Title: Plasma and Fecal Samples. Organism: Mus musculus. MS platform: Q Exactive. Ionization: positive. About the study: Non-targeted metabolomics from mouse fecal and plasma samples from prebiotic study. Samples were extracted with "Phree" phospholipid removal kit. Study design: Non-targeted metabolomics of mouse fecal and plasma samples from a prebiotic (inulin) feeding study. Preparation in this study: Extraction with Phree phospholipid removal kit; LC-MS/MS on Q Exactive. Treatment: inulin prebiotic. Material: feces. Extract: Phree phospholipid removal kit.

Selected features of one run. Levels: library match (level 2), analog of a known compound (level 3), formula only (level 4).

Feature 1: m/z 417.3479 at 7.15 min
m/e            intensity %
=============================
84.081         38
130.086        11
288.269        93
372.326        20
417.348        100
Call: Level 4: C26H44N2O2 | [M+H]+.
Peak formulas, by exact mass: 84.081: C5H10N+; 130.086: C6H12NO2+; 288.269: C20H34N+; 372.326: C25H42NO+; 417.348: C26H45N2O2+ precursor

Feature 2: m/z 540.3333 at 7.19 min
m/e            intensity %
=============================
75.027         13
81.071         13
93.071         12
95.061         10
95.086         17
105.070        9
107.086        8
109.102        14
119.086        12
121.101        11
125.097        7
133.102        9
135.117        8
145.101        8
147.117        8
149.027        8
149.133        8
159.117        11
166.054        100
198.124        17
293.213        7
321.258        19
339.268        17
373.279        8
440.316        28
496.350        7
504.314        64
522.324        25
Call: C29H50NO6S+; most likely C29H49NO6S as [M+H]+. No structure assigned. (p = 0.90).
Peak formulas, by exact mass: 75.027: C3H7S+; 81.071: C6H9+; 93.071: C7H9+; 95.086: C7H11+; 105.070: C8H9+; 107.086: C8H11+; 109.102: C8H13+; 119.086: C9H11+; 121.101: C9H13+; 125.097: C8H13O+; 133.102: C10H13+; 135.117: C10H15+; 145.101: C11H13+; 147.117: C11H15+; 149.027: C5H9O3S+; 149.133: C11H17+; 159.117: C12H15+; 166.054: C5H12NO3S+; 293.213: C18H29O3+; 339.268: C24H35O+; 373.279: C21H41O3S+; 440.316: C28H42NO3+; 504.314: C29H46NO4S+; 522.324: C29H48NO5S+
Structure candidates for C29H49NO6S [M+H]+, most likely first: 15% CC(CCC(=O)NC(CCS(C)=O)C(=O)O)C1CCC2C3CCC4CC(O)CCC4(C)C3CC(O)C12C (in silico); 85% other

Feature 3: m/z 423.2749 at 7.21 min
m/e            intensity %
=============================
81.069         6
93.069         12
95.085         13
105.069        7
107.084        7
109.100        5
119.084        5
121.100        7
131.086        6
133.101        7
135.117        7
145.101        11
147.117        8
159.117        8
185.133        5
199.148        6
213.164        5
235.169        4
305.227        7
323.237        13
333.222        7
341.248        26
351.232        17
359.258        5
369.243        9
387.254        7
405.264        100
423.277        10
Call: C24H39O6+; most likely C24H38O6 as [M+H]+. No structure assigned. (p = 0.94).
Peak formulas, by exact mass: 81.069: C6H9+; 131.086: C10H11+; 133.101: C10H13+; 135.117: C10H15+; 145.101: C11H13+; 147.117: C11H15+; 159.117: C12H15+; 185.133: C14H17+; 199.148: C15H19+; 213.164: C16H21+; 235.169: C15H23O2+; 305.227: C23H29+; 323.237: C23H31O+; 333.222: C24H29O+; 341.248: C23H33O2+; 351.232: C24H31O2+; 359.258: C23H35O3+; 369.243: C24H33O3+; 387.254: C24H35O4+; 405.264: C24H37O5+; 423.277: C24H39O6+ precursor

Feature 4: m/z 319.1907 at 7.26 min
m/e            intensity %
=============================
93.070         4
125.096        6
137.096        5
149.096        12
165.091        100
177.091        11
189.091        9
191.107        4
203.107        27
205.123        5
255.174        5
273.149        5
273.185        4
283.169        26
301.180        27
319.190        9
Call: The ion is C19H27O4+. (p = 1.00).
Peak formulas, by exact mass: 93.070: C7H9+; 125.096: C8H13O+; 137.096: C9H13O+; 149.096: C10H13O+; 165.091: C10H13O2+; 177.091: C11H13O2+; 189.091: C12H13O2+; 191.107: C12H15O2+; 203.107: C13H15O2+; 205.123: C13H17O2+; 255.174: C18H23O+; 273.149: C17H21O3+; 273.185: C18H25O2+; 283.169: C19H23O2+; 301.180: C19H25O3+; 319.190: C19H27O4+ precursor

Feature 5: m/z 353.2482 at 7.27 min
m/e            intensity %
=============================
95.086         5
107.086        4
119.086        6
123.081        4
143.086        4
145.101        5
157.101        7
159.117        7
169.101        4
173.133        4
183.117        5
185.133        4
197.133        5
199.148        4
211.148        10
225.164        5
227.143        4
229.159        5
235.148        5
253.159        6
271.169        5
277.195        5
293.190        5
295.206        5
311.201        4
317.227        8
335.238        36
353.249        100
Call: The ion is C24H33O2+. May be an in-source fragment. (p = 1.00).
Peak formulas, by exact mass: 95.086: C7H11+; 107.086: C8H11+; 119.086: C9H11+; 123.081: C8H11O+; 143.086: C11H11+; 145.101: C11H13+; 157.101: C12H13+; 159.117: C12H15+; 169.101: C13H13+; 173.133: C13H17+; 183.117: C14H15+; 185.133: C14H17+; 197.133: C15H17+; 199.148: C15H19+; 211.148: C16H19+; 225.164: C17H21+; 227.143: C16H19O+; 229.159: C16H21O+; 235.148: C18H19+; 253.159: C18H21O+; 271.169: C18H23O2+; 277.195: C21H25+; 293.190: C21H25O+; 295.206: C21H27O+; 311.201: C21H27O2+; 317.227: C24H29+; 335.238: C24H31O+; 353.249: C24H33O2+ precursor

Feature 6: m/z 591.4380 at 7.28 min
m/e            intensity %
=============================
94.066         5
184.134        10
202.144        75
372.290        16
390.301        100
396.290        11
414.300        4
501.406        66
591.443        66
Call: No confident match or formula.

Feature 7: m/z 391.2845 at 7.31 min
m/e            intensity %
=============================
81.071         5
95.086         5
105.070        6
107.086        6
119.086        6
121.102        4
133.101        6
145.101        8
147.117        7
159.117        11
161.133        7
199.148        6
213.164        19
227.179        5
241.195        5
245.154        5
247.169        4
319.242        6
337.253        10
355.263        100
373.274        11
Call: Level 2: cholic acid | C24H40O5 | [M+H-H2O]+ | CC(CCC(=O)O)C1CCC2C3C(O)CC4CC(O)CCC4(C)C3CC(O)C12C.
Peak formulas, by exact mass: 81.071: C6H9+; 95.086: C7H11+; 105.070: C8H9+; 107.086: C8H11+; 119.086: C9H11+; 121.102: C9H13+; 133.101: C10H13+; 145.101: C11H13+; 147.117: C11H15+; 159.117: C12H15+; 161.133: C12H17+; 199.148: C15H19+; 213.164: C16H21+; 227.179: C17H23+; 241.195: C18H25+; 245.154: C16H21O2+; 247.169: C16H23O2+; 319.242: C24H31+; 337.253: C24H33O+; 355.263: C24H35O2+; 373.274: C24H37O3+

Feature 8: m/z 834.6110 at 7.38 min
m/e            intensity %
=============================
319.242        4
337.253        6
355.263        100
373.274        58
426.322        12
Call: The ion is C48H84NO10+. (p = 0.95).
Peak formulas, by exact mass: 319.242: C24H31+; 337.253: C24H33O+; 355.263: C24H35O2+; 373.274: C24H37O3+; 426.322: C24H44NO5+

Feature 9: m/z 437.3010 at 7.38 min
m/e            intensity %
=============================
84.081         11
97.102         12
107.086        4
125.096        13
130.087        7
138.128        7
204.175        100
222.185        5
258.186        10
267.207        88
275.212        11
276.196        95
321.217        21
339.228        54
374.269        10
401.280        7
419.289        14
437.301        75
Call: Ion formula probably C24H41N2O5+. (p = 0.64).
Peak formulas, by exact mass: 84.081: C5H10N+; 97.102: C7H13+; 107.086: C8H11+; 125.096: C8H13O+; 130.087: C6H12NO2+; 138.128: C9H16N+; 204.175: C14H22N+; 222.185: C14H24NO+; 258.186: C17H24NO+; 267.207: C15H27N2O2+; 275.212: C17H27N2O+; 276.196: C17H26NO2+; 321.217: C18H29N2O3+; 339.228: C18H31N2O4+; 374.269: C23H36NO3+; 401.280: C24H37N2O3+; 437.301: C24H41N2O5+ precursor

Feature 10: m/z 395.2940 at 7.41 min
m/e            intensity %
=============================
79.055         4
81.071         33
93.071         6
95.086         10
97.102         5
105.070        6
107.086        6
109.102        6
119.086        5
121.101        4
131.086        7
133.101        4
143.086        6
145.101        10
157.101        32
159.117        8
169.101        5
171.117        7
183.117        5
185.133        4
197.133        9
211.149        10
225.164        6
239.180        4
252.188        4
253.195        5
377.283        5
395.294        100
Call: The ion is C27H39O2+. (p = 1.00).
Peak formulas, by exact mass: 79.055: C6H7+; 81.071: C6H9+; 93.071: C7H9+; 95.086: C7H11+; 97.102: C7H13+; 105.070: C8H9+; 107.086: C8H11+; 109.102: C8H13+; 119.086: C9H11+; 121.101: C9H13+; 131.086: C10H11+; 133.101: C10H13+; 143.086: C11H11+; 145.101: C11H13+; 157.101: C12H13+; 159.117: C12H15+; 169.101: C13H13+; 171.117: C13H15+; 183.117: C14H15+; 185.133: C14H17+; 197.133: C15H17+; 211.149: C16H19+; 225.164: C17H21+; 239.180: C18H23+; 252.188: C19H24+•; 253.195: C19H25+; 395.294: C27H39O2+ precursor

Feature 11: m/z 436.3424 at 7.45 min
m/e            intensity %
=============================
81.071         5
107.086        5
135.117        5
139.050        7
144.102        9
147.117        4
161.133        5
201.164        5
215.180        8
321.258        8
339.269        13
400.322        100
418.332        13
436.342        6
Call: C26H46NO4+; most likely C26H45NO4 as [M+H]+. No structure assigned. Class: Steroids and steroid derivatives. (p = 0.95).
Peak formulas, by exact mass: 81.071: C6H9+; 107.086: C8H11+; 135.117: C10H15+; 144.102: C7H14NO2+; 147.117: C11H15+; 161.133: C12H17+; 201.164: C15H21+; 215.180: C16H23+; 321.258: C24H33+; 339.269: C24H35O+; 400.322: C26H42NO2+; 418.332: C26H44NO3+; 436.342: C26H46NO4+ precursor
Structure candidates for C26H45NO4 [M+H]+, most likely first: 21% CC(CCC(=O)OCCN)C1CCC2C3CCC4CC(O)CCC4(C)C3CC(O)C12C (in silico); 79% other

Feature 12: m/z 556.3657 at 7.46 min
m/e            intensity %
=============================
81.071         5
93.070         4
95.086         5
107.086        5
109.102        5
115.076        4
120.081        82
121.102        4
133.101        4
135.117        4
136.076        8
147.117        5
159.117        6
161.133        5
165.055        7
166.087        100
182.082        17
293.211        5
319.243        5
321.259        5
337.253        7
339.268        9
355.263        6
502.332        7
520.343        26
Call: C33H50NO6+; most likely C33H49NO6 as [M+H]+. No structure assigned. (p = 0.97).
Peak formulas, by exact mass: 81.071: C6H9+; 93.070: C7H9+; 95.086: C7H11+; 107.086: C8H11+; 109.102: C8H13+; 115.076: C6H11O2+; 120.081: C8H10N+; 121.102: C9H13+; 133.101: C10H13+; 135.117: C10H15+; 136.076: C8H10NO+; 147.117: C11H15+; 159.117: C12H15+; 161.133: C12H17+; 165.055: C9H9O3+; 166.087: C9H12NO2+; 182.082: C9H12NO3+; 293.211: C18H29O3+; 319.243: C24H31+; 321.259: C24H33+; 337.253: C24H33O+; 339.268: C24H35O+; 355.263: C24H35O2+; 502.332: C33H44NO3+; 520.343: C33H46NO4+
Structure candidates for C33H49NO6 [M+H]+, most likely first: 18% Tyr-HDCA, CC(CCC(=O)NC(Cc1ccc(O)cc1)C(=O)O)C1CCC2C3CC(O)C4CC(O)CCC4(C)C3CCC12C (in silico); 3% Tyr-DCA, CC(CCC(=O)NC(Cc1ccc(O)cc1)C(=O)O)C1CCC2C3CCC4CC(O)CCC4(C)C3CC(O)C12C; 79% other

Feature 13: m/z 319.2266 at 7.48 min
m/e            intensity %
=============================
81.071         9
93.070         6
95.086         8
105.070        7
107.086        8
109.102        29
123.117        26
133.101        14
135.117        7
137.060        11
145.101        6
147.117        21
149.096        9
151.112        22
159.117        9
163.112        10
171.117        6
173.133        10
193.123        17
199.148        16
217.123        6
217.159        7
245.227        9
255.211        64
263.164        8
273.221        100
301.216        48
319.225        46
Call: The ion is C20H31O3+. (p = 1.00).
Peak formulas, by exact mass: 81.071: C6H9+; 93.070: C7H9+; 95.086: C7H11+; 105.070: C8H9+; 107.086: C8H11+; 109.102: C8H13+; 123.117: C9H15+; 133.101: C10H13+; 135.117: C10H15+; 137.060: C8H9O2+; 145.101: C11H13+; 147.117: C11H15+; 149.096: C10H13O+; 151.112: C10H15O+; 159.117: C12H15+; 163.112: C11H15O+; 171.117: C13H15+; 173.133: C13H17+; 193.123: C12H17O2+; 199.148: C15H19+; 217.123: C14H17O2+; 217.159: C15H21O+; 245.227: C18H29+; 255.211: C19H27+; 263.164: C16H23O3+; 273.221: C19H29O+; 301.216: C20H29O2+; 319.225: C20H31O3+ precursor

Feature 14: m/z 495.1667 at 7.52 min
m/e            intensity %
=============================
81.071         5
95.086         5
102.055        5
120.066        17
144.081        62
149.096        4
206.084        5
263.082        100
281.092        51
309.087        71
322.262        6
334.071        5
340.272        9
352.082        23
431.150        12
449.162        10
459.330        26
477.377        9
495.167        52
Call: C28H23N4O5+; most likely C28H22N4O5 as [M+H]+. No structure assigned. (p = 0.98).
Peak formulas, by exact mass: 81.071: C6H9+; 95.086: C7H11+; 102.055: C4H8NO2+; 120.066: C4H10NO3+; 144.081: C10H10N+; 149.096: C10H13O+; 263.082: C16H11N2O2+; 281.092: C16H13N2O3+; 309.087: C17H13N2O4+; 334.071: C19H12NO5+; 352.082: C17H12N4O5+•; 431.150: C27H19N4O2+; 449.162: C27H21N4O3+; 495.167: C28H23N4O5+ precursor
Structure candidates for C28H22N4O5 [M+H]+, most likely first: 19% O=C(NC(Cc1c[nH]c2ccccc12)C(=O)O)c1cc2c([nH]c3ccccc32)c(-c2ccc(CO)o2)n1 (in silico); 81% other

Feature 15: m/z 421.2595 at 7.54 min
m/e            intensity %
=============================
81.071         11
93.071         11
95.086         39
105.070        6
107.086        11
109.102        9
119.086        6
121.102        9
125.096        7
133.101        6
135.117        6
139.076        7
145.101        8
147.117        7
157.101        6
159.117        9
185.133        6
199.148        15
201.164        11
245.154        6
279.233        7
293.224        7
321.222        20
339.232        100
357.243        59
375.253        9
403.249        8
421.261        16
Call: C24H37O6+; most likely C24H36O6 as [M+H]+. No structure assigned. (p = 0.88).
Peak formulas, by exact mass: 81.071: C6H9+; 93.071: C7H9+; 95.086: C7H11+; 105.070: C8H9+; 107.086: C8H11+; 109.102: C8H13+; 119.086: C9H11+; 121.102: C9H13+; 125.096: C8H13O+; 133.101: C10H13+; 135.117: C10H15+; 139.076: C8H11O2+; 145.101: C11H13+; 147.117: C11H15+; 157.101: C12H13+; 159.117: C12H15+; 185.133: C14H17+; 199.148: C15H19+; 201.164: C15H21+; 245.154: C16H21O2+; 279.233: C18H31O2+; 321.222: C23H29O+; 339.232: C23H31O2+; 357.243: C23H33O3+; 375.253: C23H35O4+; 403.249: C24H35O5+; 421.261: C24H37O6+ precursor

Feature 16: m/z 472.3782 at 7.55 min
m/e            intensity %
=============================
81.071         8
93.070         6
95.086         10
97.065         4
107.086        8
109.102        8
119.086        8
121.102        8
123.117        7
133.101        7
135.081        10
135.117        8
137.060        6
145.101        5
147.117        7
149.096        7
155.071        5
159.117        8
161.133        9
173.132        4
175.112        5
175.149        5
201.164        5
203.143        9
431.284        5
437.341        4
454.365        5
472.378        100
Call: The ion is C30H50NO3+. (p = 0.99).
Peak formulas, by exact mass: 81.071: C6H9+; 93.070: C7H9+; 95.086: C7H11+; 97.065: C6H9O+; 107.086: C8H11+; 109.102: C8H13+; 119.086: C9H11+; 121.102: C9H13+; 123.117: C9H15+; 133.101: C10H13+; 135.081: C9H11O+; 135.117: C10H15+; 137.060: C8H9O2+; 145.101: C11H13+; 147.117: C11H15+; 149.096: C10H13O+; 155.071: C8H11O3+; 159.117: C12H15+; 161.133: C12H17+; 173.132: C13H17+; 175.112: C12H15O+; 175.149: C13H19+; 201.164: C15H21+; 203.143: C14H19O+; 437.341: C30H45O2+; 472.378: C30H50NO3+ precursor

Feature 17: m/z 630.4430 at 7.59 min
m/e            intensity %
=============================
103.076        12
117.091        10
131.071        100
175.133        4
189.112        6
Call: C30H64NO12+; most likely C30H60O12 as [M+NH4]+. No structure assigned. (p = 0.96).
Peak formulas, by exact mass: 103.076: C5H11O2+; 117.091: C6H13O2+; 131.071: C6H11O3+; 175.133: C9H19O3+; 189.112: C9H17O4+
Structure candidates for C30H60O12 [M+NH4]+, most likely first: 9% CC(O)COC(C)COC(C)COC(C)COC(C)COC(C)COC(C)COC(C)COC(C)COC(C)C(=O)O (in silico); 6% CC(O)COC(C)COC(C)COC(C)COC(C)COC(C)COC(C)COC(C)COC(C)COCCC(=O)O; 85% other

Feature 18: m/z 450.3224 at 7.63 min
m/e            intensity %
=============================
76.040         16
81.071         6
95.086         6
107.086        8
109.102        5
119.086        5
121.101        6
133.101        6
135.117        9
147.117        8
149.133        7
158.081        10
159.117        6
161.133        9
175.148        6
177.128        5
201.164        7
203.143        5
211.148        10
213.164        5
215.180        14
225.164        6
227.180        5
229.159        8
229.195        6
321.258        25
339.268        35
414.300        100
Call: [M+H]+ of C26H43NO5: Glycoursodeoxycholic acid, CC(CCC(=O)NCC(=O)O)C1CCC2C3C(O)CC4CC(O)CCC4(C)C3CCC12C, or an isomer much like it. Class: Steroids and steroid derivatives. (p = 0.98).
Peak formulas, by exact mass: 76.040: C2H6NO2+; 81.071: C6H9+; 95.086: C7H11+; 107.086: C8H11+; 109.102: C8H13+; 119.086: C9H11+; 121.101: C9H13+; 133.101: C10H13+; 135.117: C10H15+; 147.117: C11H15+; 149.133: C11H17+; 158.081: C7H12NO3+; 159.117: C12H15+; 161.133: C12H17+; 175.148: C13H19+; 177.128: C12H17O+; 201.164: C15H21+; 203.143: C14H19O+; 211.148: C16H19+; 213.164: C16H21+; 215.180: C16H23+; 225.164: C17H21+; 227.180: C17H23+; 229.159: C16H21O+; 229.195: C17H25+; 321.258: C24H33+; 339.268: C24H35O+; 414.300: C26H40NO3+
Structure candidates for C26H43NO5 [M+H]+, most likely first: 30% glycodeoxycholic acid, CC(CCC(=O)NCC(=O)O)C1CCC2C3CCC4CC(O)CCC4(C)C3CC(O)C12C; 11% Glycoursodeoxycholic acid, CC(CCC(=O)NCC(=O)O)C1CCC2C3C(O)CC4CC(O)CCC4(C)C3CCC12C; 59% other

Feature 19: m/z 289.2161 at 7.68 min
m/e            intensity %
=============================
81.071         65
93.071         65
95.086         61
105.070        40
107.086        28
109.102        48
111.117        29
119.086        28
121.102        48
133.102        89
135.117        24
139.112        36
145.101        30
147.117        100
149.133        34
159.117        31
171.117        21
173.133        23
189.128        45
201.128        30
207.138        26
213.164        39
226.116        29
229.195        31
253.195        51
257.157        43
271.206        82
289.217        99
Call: The ion is C19H29O2+. (p = 1.00).
Peak formulas, by exact mass: 81.071: C6H9+; 93.071: C7H9+; 95.086: C7H11+; 105.070: C8H9+; 107.086: C8H11+; 109.102: C8H13+; 111.117: C8H15+; 119.086: C9H11+; 121.102: C9H13+; 133.102: C10H13+; 135.117: C10H15+; 139.112: C9H15O+; 145.101: C11H13+; 147.117: C11H15+; 149.133: C11H17+; 159.117: C12H15+; 171.117: C13H15+; 173.133: C13H17+; 189.128: C13H17O+; 201.128: C14H17O+; 207.138: C13H19O2+; 213.164: C16H21+; 229.195: C17H25+; 253.195: C19H25+; 271.206: C19H27O+; 289.217: C19H29O2+ precursor

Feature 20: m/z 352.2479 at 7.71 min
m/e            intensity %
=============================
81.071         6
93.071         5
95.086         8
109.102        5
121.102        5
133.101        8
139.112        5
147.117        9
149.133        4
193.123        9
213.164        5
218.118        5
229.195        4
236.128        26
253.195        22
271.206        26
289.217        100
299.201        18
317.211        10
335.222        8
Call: The ion is C20H34NO4+. (p = 1.00).
Peak formulas, by exact mass: 81.071: C6H9+; 93.071: C7H9+; 95.086: C7H11+; 109.102: C8H13+; 121.102: C9H13+; 133.101: C10H13+; 139.112: C9H15O+; 147.117: C11H15+; 149.133: C11H17+; 193.123: C12H17O2+; 229.195: C17H25+; 236.128: C13H18NO3+; 253.195: C19H25+; 271.206: C19H27O+; 289.217: C19H29O2+; 299.201: C20H27O2+; 317.211: C20H29O3+; 335.222: C20H31O4+
